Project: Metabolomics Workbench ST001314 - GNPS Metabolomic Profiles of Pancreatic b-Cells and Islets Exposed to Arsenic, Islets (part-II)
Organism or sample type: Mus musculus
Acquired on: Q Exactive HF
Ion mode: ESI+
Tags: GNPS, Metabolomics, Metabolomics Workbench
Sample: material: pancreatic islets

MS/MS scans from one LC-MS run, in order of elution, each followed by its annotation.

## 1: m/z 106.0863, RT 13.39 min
60.044 80 C2H6NO+
70.065 521 C4H8N+
79.054 26
88.040 22
88.076 898 C4H10NO+
91.054 43
106.086 999 C4H12NO2+ (precursor)
Interpretation: Diethanolamine, OCCNCCO; C4H11NO2, [M+H]+. No standard was run. Likely class: Organonitrogen compounds. Estimated probability 0.92.
Chance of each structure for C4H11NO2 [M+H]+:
- Diethanolamine, OCCNCCO: 0.92
- something else: 0.08

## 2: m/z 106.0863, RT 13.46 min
58.065 23
60.044 90 C2H6NO+
65.039 17
70.065 571 C4H8N+
79.054 47
88.076 894 C4H10NO+
91.054 140
106.086 999 C4H12NO2+ (precursor)
Interpretation: Composition C4H12NO2+; not identified further. Likely class: Organonitrogen compounds. May be an in-source fragment. Estimated probability 1.00.

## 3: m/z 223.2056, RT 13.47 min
55.055 9
57.070 40 C4H9+
59.049 46 C3H7O+
69.070 25 C5H9+
73.065 151 C4H9O+
81.070 10
83.085 39 C6H11+
87.080 13
93.070 43 C7H9+
95.086 24 C7H11+
97.101 8
107.085 110 C8H11+
109.101 25 C8H13+
111.080 69 C7H11O+
115.112 30 C7H15O+
119.085 8
121.101 87 C9H13+
123.117 12
124.088 11
125.096 42 C8H13O+
127.956 8
135.117 346 C10H15+
136.120 8
137.097 19
137.133 19 C10H17+
139.111 85 C9H15O+
145.967 12
149.133 37 C11H17+
153.126 11
167.143 228 C11H19O+
173.119 7
180.151 13
181.159 89 C12H21O+
191.179 93 C14H23+
195.081 8
223.205 999 C15H27O+ (precursor)
Interpretation: Composition C15H27O+; not identified further. Estimated probability 1.00.

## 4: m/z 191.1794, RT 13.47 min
55.054 21
57.070 21
69.070 36
83.085 109 C6H11+
83.930 13
91.054 16
93.070 56 C7H9+
95.086 20
97.101 19
105.070 18
107.085 153 C8H11+
109.101 29
115.966 11
119.085 67 C9H11+
120.093 11
121.101 213 C9H13+
122.104 12
123.117 14
127.956 20
133.101 21
135.117 999 C10H15+
135.154 11
136.120 58
145.966 64
148.124 17
149.132 109 C11H17+
163.977 39
191.179 360 C14H23+ (precursor)
Interpretation: Composition C14H23+; not identified further. Estimated probability 1.00.
Chance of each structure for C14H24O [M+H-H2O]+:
- CC(C)=CC1(O)C2(C)CCC(C2)C1(C)C: 0.04
- 2-methyl-4-(2,6,6-trimethylcyclohexen-1-yl)but-3-en-2-ol, CC1=C(C=CC(C)(C)O)C(C)(C)CCC1: 0.04
- 1,2,3,3,5,6-hexamethylbicyclo[2.2.2]oct-5-en-2-ol, CC1=C(C)C2(C)CCC1C(C)(C)C2(C)O: 0.03
- something else: 0.89

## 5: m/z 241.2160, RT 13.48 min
55.054 90 C4H7+
57.070 455 C4H9+
59.049 141 C3H7O+
69.070 362 C5H9+
73.065 259 C4H9O+
83.085 275 C6H11+
85.065 378 C5H9O+
85.101 999 C6H13+
93.070 59 C7H9+
95.085 257 C7H11+
97.065 56 C6H9O+
97.101 90 C7H13+
101.060 80 C5H9O2+
107.085 198 C8H11+
109.102 138 C8H13+
111.080 183 C7H11O+
111.117 100 C8H15+
113.096 63 C7H13O+
119.085 50 C9H11+
121.101 124 C9H13+
125.096 303 C8H13O+
127.111 132 C8H15O+
129.091 78 C7H13O2+
135.117 577
137.133 76 C10H17+
139.111 60 C9H15O+
153.128 216 C10H17O+
167.143 338 C11H19O+
181.159 177 C12H21O+
183.912 109
185.153 442 C11H21O2+
191.180 96 C14H23+
201.922 49
209.190 321 C14H25O+
223.206 400 C15H27O+
241.217 388 C15H29O2+ (precursor)
Interpretation: Ion C15H29O2+, likely [M+H]+ of C15H28O2; structure open. Estimated probability 0.91.

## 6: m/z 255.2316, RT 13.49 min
55.054 33
57.070 52 C4H9+
59.049 140 C3H7O+
69.070 92 C5H9+
73.065 281 C4H9O+
75.044 32
81.070 42 C6H9+
83.085 79 C6H11+
87.080 51 C5H11O+
93.070 80 C7H9+
95.085 121 C7H11+
97.101 68 C7H13+
101.096 33
107.085 195 C8H11+
109.101 79 C8H13+
111.080 130 C7H11O+
115.075 77 C6H11O2+
119.085 23
121.101 115 C9H13+
123.080 26
123.117 27
124.088 26
125.096 101 C8H13O+
127.112 76 C8H15O+
135.117 505 C10H15+
137.096 39
137.132 82 C10H17+
139.112 52 C9H15O+
149.132 65
167.143 377 C11H19O+
171.138 83 C10H19O2+
181.158 237 C12H21O+
191.178 120 C14H23+
223.205 999 C15H27O+
224.209 27
255.232 140 C16H31O2+ (precursor)
Interpretation: Composition C16H31O2+; not identified further. Estimated probability 1.00.

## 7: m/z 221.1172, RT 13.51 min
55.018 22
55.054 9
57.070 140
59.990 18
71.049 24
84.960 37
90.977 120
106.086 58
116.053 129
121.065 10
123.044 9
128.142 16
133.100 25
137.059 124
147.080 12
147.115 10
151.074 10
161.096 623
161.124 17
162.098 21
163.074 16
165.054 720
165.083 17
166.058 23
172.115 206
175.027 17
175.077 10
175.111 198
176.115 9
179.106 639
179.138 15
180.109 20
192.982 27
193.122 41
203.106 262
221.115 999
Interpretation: Unknown.

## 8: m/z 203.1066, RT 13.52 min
55.018 18
55.054 45 C4H7+
57.070 12
69.045 13
72.080 12
83.085 13
84.959 29
89.042 37
95.933 13
105.070 17
108.941 62
110.957 95
124.971 17
126.954 21
128.143 29
130.069 15
133.101 32
138.953 21
147.080 24
147.118 15
156.962 98
157.101 15
160.088 21
161.063 13
161.073 12
161.096 845 C11H13O+
162.099 39
170.980 14
171.062 76
174.973 13
175.076 19
175.111 201 C12H15O+
175.962 11
189.011 12
189.111 12
203.107 999 C13H15O2+ (precursor)
Interpretation: Composition C13H15O2+; not identified further. Estimated probability 0.99.

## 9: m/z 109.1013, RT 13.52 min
67.054 621 C5H7+
69.098 39
79.054 52 C6H7+
81.009 34
81.070 237 C6H9+
94.041 54
107.086 52
109.101 999 C8H13+ (precursor)
Interpretation: Composition C8H13+; not identified further. Estimated probability 1.00.

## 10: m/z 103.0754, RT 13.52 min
56.965 67
58.065 296
60.056 173
71.049 847 C4H7O+
71.952 68
84.960 155
103.075 999 C5H11O2+ (precursor)
Interpretation: Ion C5H11O2+, likely [M+H]+ of C5H10O2; structure open. Estimated probability 0.94.
Chance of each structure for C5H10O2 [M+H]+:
- Methyl isobutyrate, COC(=O)C(C)C: 0.44
- Methyl butyrate, CCCC(=O)OC: 0.09
- something else: 0.47

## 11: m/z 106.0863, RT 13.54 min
60.044 79 C2H6NO+
70.065 517 C4H8N+
79.054 33
88.076 825 C4H10NO+
91.054 41
106.086 999 C4H12NO2+ (precursor)
Interpretation: Composition C4H12NO2+; not identified further. Likely class: Organonitrogen compounds. May be an in-source fragment. Estimated probability 1.00.

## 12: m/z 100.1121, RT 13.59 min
55.055 497 C4H7+
56.050 36
58.065 39
59.049 82
70.065 83 C4H8N+
72.044 60
72.081 87 C4H10N+
83.048 61
83.086 999 C6H11+
84.089 39
86.993 48
100.112 351 C6H14N+ (precursor)
Interpretation: Composition C6H14N+; not identified further. Likely class: Organonitrogen compounds. Estimated probability 1.00.

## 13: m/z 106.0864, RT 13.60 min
60.045 60 C2H6NO+
62.060 23
70.065 553 C4H8N+
88.076 915 C4H10NO+
89.079 29
91.054 27
106.086 999 C4H12NO2+ (precursor)
Interpretation: Diethanolamine, OCCNCCO; C4H11NO2, [M+H]+. No standard was run. Likely class: Organonitrogen compounds. Estimated probability 0.92.
Chance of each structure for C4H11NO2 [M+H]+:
- Diethanolamine, OCCNCCO: 0.92
- something else: 0.08

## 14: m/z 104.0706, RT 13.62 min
58.065 999 C3H8N+
60.081 70 C3H10N+
65.962 57
71.951 94
86.060 76 C4H8NO+
104.070 257 C4H10NO2+ (precursor)
Interpretation: Ion C4H10NO2+, likely [M+H]+ of C4H9NO2; structure open. Estimated probability 0.91.

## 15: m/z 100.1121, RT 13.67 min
55.054 443 C4H7+
57.070 49 C4H9+
70.065 97 C4H8N+
72.044 54
72.080 78 C4H10N+
82.065 50
83.049 60
83.085 999 C6H11+
86.993 53
100.112 390 C6H14N+ (precursor)
Interpretation: Composition C6H14N+; not identified further. Estimated probability 1.00.

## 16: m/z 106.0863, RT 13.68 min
60.044 78 C2H6NO+
70.065 519 C4H8N+
88.076 914 C4H10NO+
89.079 26
91.055 22
106.086 999 C4H12NO2+ (precursor)
Interpretation: Diethanolamine, OCCNCCO; C4H11NO2, [M+H]+. No standard was run. Likely class: Organonitrogen compounds. Estimated probability 0.92.
Chance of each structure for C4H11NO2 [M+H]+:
- Diethanolamine, OCCNCCO: 0.92
- something else: 0.08

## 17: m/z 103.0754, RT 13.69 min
56.965 68
58.065 333
60.056 145
70.980 95
71.049 791 C4H7O+
84.960 180
103.075 999 C5H11O2+ (precursor)
Interpretation: Ion C5H11O2+, likely [M+H]+ of C5H10O2; structure open. Estimated probability 0.94.
Chance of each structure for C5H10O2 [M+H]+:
- Methyl isobutyrate, COC(=O)C(C)C: 0.44
- Methyl butyrate, CCCC(=O)OC: 0.09
- something else: 0.47

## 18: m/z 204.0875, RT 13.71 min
51.019 11
55.054 546 C4H7+
56.058 12
57.070 103 C4H9+
59.990 15
72.081 153 C4H10N+
76.951 12
82.947 11
84.959 29
86.096 111 C5H12N+
87.026 42 C4H7S+
88.022 95 C3H6NS+
89.042 467 C4H9S+
90.976 14
96.962 123
110.941 9
112.956 11
114.037 34 C5H8NS+
116.053 50 C5H10NS+
118.068 90 C5H12NS+
128.143 325 C8H18N+
128.165 12
129.148 10
130.068 137 C6H12NS+
140.952 79
148.025 108 C5H10NS2+
148.080 32
158.963 106
159.012 14
162.040 38 C6H12NS2+
164.039 14
172.112 11
172.981 25
175.962 17
190.996 51
204.087 999 C9H18NS2+ (precursor)
Interpretation: Composition C9H18NS2+; not identified further. Estimated probability 0.94.
